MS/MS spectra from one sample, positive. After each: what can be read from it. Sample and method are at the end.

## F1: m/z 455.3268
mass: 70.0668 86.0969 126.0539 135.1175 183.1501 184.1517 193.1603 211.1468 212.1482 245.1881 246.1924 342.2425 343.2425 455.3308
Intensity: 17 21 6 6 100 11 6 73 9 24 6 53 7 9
ann: - [C5H12N+] - - [C10H19N2O+] - - [C11H19N2O2+] - [C12H25N2O3+] - - [C21H31N2O2+] -
What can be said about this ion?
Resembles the [M+H]+ spectrum of diprotin A (CCC(C)C(N)C(=O)N1CCCC1C(=O)NC(C(=O)O)C(C)CC, m/z 342.2387); the precursor differs by +C6H11NO. 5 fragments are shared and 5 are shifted. That gives C23H42N4O5 ([M+H]+). The formula is firmer than the structure. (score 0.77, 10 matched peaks). Elutes at 4.0 min.

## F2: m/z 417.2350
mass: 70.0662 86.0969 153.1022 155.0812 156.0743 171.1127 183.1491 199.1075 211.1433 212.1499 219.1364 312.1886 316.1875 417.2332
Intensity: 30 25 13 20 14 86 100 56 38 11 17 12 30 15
ann: [C4H8N+] [C5H12N+] [C8H13N2O+] [C7H11N2O2+] - [C8H15N2O2+] [C10H19N2O+] [C9H15N2O3+] - - [C9H19N2O4+] - [C14H26N3O5+] [C18H33N4O7+ (precursor)]
Best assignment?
Ion C18H33N4O7+, likely [M+H]+ of C18H32N4O7; structure open. Class: Polypeptides. Elutes at 1.4 min.
Chance of each structure for C18H32N4O7 [M+H]+: CC(C)CC(NC(=O)C1CCCN1C(=O)C(N)C(C)O)C(=O)NC(CO)C(=O)O (in silico) (0.08) | CCC(C)C(NC(=O)C1CCCN1C(=O)C(N)C(C)O)C(=O)NC(CO)C(=O)O (in silico) (0.07) | other (0.85)

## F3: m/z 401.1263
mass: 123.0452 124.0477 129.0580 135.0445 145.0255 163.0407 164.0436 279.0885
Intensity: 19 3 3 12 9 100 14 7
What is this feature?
No confident match or formula. Elutes at 4.2 min.

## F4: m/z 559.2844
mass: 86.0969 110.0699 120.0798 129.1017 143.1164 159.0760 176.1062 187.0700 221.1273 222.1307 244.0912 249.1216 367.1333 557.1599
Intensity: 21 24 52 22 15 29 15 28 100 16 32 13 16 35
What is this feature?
Not annotated. Elutes at 3.8 min.

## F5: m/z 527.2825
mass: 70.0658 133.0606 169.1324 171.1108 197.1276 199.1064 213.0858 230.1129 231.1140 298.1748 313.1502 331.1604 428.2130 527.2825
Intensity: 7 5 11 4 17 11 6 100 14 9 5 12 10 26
ann: [C4H8N+] [C4H9N2O3+] - - - - - - - [C9H24N5O6+] - - [C18H30N5O7+ loss of C5H9NO] [C23H39N6O8+ (precursor)]
Identity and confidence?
Ion C23H39N6O8+, likely [M+H]+ of C23H38N6O8; structure open. Class: Peptidomimetics. Elutes at 2.7 min.
Chance of each structure for C23H38N6O8 [M+H]+: CC(C)C(N)C(=O)N1CCCC1C(=O)NC(C(=O)N1CCCC1C(=O)NC(CC(N)=O)C(=O)O)C(C)O (in silico) (0.20) | other (0.80)

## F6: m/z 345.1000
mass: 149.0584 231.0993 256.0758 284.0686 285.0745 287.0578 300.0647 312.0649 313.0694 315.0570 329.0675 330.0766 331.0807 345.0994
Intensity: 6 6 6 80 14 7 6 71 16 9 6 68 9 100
ann: - - - - - [C15H11O6+ loss of C3H6O] - - - - [C17H13O7+ loss of CH4] - - [C18H17O7+ (precursor)]
Identity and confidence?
Ion C18H17O7+, likely [M+H]+ of C18H16O7; structure open. Class: Flavonoids. Elutes at 5.2 min.
Chance of each structure for C18H16O7 [M+H]+: Cirsilineol, COc1cc(-c2cc(=O)c3c(O)c(OC)c(OC)cc3o2)ccc1O (0.50) | Eupatorin, COc1ccc(-c2cc(=O)c3c(O)c(OC)c(OC)cc3o2)cc1O (0.31) | other (0.19)

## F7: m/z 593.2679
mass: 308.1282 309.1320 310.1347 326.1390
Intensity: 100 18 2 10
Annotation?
Composition C34H38N2NaO6+; not identified further. Elutes at 5.8 min.

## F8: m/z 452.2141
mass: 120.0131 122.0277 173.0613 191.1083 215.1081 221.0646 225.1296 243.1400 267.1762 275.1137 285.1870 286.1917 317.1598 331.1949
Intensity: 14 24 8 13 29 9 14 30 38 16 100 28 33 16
ann: [C3H6NO2S+] [C3H8NO2S+] [C11H9O2+] [C12H15O2+] [C14H15O2+] [C12H13O2S+] [C16H17O+] [C16H19O2+] [C19H23O+] - [C19H25O2+] - [C19H25O2S+] [C17H31O4S+]
Which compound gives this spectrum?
Ion C23H34NO6S+, likely [M+H]+ of C23H33NO6S; structure open. Class: Prenol lipids. Elutes at 4.6 min.

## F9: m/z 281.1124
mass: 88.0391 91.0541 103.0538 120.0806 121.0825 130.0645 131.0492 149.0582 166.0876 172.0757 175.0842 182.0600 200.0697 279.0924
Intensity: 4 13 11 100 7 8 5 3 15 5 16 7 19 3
ann: [C3H6NO2+] [C7H7+] [C8H7+] [C8H10N+] - [C9H8N+] [C9H7O+] - [C9H12NO2+] [C11H10NO+] - [C12H8NO+ loss of CH9NO4] - -
What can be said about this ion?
Asp-Phe, NC(CC(=O)O)C(=O)NC(Cc1ccccc1)C(=O)O or a close isomer (C13H16N2O5, [M+H]+). Class: Carboxylic acids and derivatives. Elutes at 1.5 min.
Chance of each structure for C13H16N2O5 [M+H]+: Asp-Phe, NC(CC(=O)O)C(=O)NC(Cc1ccccc1)C(=O)O (0.99) | other (0.01)

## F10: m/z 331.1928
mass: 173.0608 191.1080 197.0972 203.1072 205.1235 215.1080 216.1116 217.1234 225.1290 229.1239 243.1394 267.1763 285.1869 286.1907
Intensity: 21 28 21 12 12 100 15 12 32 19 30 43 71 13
ann: [C11H9O2+] [C12H15O2+] [C14H13O+] [C13H15O2+] [C13H17O2+] [C14H15O2+] - [C14H17O2+] [C16H17O+] [C15H17O2+] [C16H19O2+ loss of C4H8O2] [C19H23O+ loss of CH2O2 + H2O] [C19H25O2+ loss of CH2O2] -
Identity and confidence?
Level 2: carnosol | C20H26O4 | [M+H]+ | Oc1c(C(C)C)cc2c(c1O)C13CCCC(C)(C)C1CC2OC3=O. (Lipids and lipid-like molecules > Prenol lipids). Elutes at 6.3 min.

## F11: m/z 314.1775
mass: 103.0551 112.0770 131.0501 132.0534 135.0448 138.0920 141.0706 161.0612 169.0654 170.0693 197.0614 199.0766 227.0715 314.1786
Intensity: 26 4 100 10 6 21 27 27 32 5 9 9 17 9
ann: [C8H7+] [C6H10NO+] [C9H7O+] - [C8H7O2+] [C8H12NO+] [C11H9+] [C10H9O2+] [C12H9O+] - [C13H9O2+] [C13H11O2+] [C14H11O3+ loss of C5H13N] [C19H24NO3+ (precursor)]
What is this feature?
Composition C19H24NO3+; not identified further. Class: Benzodioxoles. Elutes at 6.2 min.

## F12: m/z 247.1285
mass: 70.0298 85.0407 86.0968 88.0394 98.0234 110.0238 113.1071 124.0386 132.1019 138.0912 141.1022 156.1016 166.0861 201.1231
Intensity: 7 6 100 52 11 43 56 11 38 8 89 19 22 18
ann: [C3H4NO+] [C3H5N2O+] [C5H12N+] [C3H6NO2+] [C4H4NO2+] [C5H4NO2+] [C6H13N2+] - [C6H14NO2+] - [C7H13N2O+] [C8H14NO2+ loss of C2H5NO3] [C9H12NO2+ loss of CH7NO3] [C9H17N2O3+ loss of CH2O2]
Annotation?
Formula C10H18N2O5, ion [M+H]+. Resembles aspartylleucine (CC(C)CC(NC(=O)C(N)CC(=O)O)C(=O)O) but not peak for peak; possibly an isomer. (Organic acids and derivatives > Carboxylic acids and derivatives). Elutes at 1.0 min.

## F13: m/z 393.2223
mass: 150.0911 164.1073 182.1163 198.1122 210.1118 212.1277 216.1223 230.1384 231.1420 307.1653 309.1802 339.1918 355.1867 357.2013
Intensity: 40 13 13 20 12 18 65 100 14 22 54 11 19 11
ann: [C9H12NO+] [C10H14NO+] - [C10H16NO3+] - [C11H18NO3+] - [C11H20NO4+] - [C16H23N2O4+ loss of CH10O4] - [C17H27N2O5+ loss of 3 H2O] - [C17H29N2O6+ loss of 2 H2O]
What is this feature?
Ion C17H33N2O8+, likely [M+H]+ of C17H32N2O8; structure open. Class: Carboxylic acids and derivatives. Elutes at 2.7 min.

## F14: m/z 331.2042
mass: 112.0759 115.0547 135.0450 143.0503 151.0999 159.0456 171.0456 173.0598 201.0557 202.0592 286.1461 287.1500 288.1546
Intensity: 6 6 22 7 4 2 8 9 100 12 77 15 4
ann: [C6H10NO+] [C9H7+] [C8H7O2+] [C10H7O+] - - [C11H7O2+] [C11H9O2+] [C12H9O3+] - [C17H20NO3+ loss of C2H7N] - -
Annotation?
Ion C19H27N2O3+, likely [M+H]+ of C19H26N2O3; structure open. Class: Benzodioxoles. Elutes at 5.8 min.

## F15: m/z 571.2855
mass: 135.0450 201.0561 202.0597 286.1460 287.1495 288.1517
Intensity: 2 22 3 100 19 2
ann: - [C12H9O3+] - [C17H20NO3+] - -
What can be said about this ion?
Composition C34H39N2O6+; not identified further. Class: Benzodioxoles. Elutes at 5.8 min.

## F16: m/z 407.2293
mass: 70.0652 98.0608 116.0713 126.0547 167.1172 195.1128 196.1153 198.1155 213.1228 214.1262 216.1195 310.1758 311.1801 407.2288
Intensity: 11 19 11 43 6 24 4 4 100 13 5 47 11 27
ann: [C4H8N+] [C5H8NO+] [C5H10NO2+] [C6H8NO2+] - [C10H15N2O2+] - - [C10H17N2O3+] - - [C15H24N3O4+ loss of C5H7NO] - [C20H31N4O5+ (precursor)]
What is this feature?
Ion C20H31N4O5+, likely [M+H]+ of C20H30N4O5; structure open. Elutes at 1.0 min.
Chance of each structure for C20H30N4O5 [M+H]+: O=C(O)C1CCCN1C(=O)C1CCCN1C(=O)C1CCCN1C(=O)C1CCCN1 (in silico) (0.22) | O=C(OC(=O)C1CCCN1C(=O)C1CCCN1)C1CCCN1C(=O)C1CCCN1 (0.04) | other (0.74)

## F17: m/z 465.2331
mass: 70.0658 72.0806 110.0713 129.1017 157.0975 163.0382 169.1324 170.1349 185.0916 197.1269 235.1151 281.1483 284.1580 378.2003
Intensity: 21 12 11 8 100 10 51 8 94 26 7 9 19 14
ann: [C4H8N+] [C4H10N+] [C5H8N3+] [C6H13N2O+] [C7H13N2O2+] - - - [C8H13N2O3+] [C5H17N4O4+] - [C9H21N4O6+] - -
Which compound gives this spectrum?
Ion C22H33N4O7+, likely [M+H]+ of C22H32N4O7; structure open. Class: Polypeptides. Elutes at 2.9 min.
Chance of each structure for C22H32N4O7 [M+H]+: CC(C)C(NC(=O)C1CCCN1C(=O)C(N)CO)C(=O)NC(Cc1ccc(O)cc1)C(=O)O (in silico) (0.21) | other (0.79)

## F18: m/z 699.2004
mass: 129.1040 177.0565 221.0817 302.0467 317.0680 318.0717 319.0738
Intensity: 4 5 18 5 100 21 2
ann: - [C10H9O3+] [C12H13O4+] - [C16H13O7+] - -
Annotation?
Composition C34H35O16+; not identified further. Class: Flavonoids. Elutes at 4.4 min.

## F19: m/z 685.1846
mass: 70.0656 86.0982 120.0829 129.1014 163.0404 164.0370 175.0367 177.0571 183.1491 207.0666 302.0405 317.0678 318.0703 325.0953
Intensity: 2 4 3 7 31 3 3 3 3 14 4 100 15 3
ann: - - - - [C9H7O3+] - - - - [C11H11O4+] - [C16H13O7+] - -
What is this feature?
Composition C33H33O16+; not identified further. Class: Flavonoids. Elutes at 4.1 min.

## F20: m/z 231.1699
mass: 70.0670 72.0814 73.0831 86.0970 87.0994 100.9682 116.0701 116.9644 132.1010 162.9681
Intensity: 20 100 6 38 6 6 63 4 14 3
ann: - [C4H10N+] - [C5H12N+] - - [C5H10NO2+] - - -
Best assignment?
Ion C11H23N2O3+, likely [M+H]+ of C11H22N2O3; structure open. Class: Carboxylic acids and derivatives. Elutes at 2.5 min.

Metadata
Source given for the study: food metagenome
Mass spectrometer: maXis
Study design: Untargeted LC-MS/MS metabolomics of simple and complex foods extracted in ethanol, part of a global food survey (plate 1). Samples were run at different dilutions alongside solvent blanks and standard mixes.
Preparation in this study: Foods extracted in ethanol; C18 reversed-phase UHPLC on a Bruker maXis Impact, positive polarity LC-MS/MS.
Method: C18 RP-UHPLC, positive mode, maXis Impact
Dose: 10x dilution
Extract: ethanol
Material: food
Dataset: FOOD Project - Plate 1
Tags: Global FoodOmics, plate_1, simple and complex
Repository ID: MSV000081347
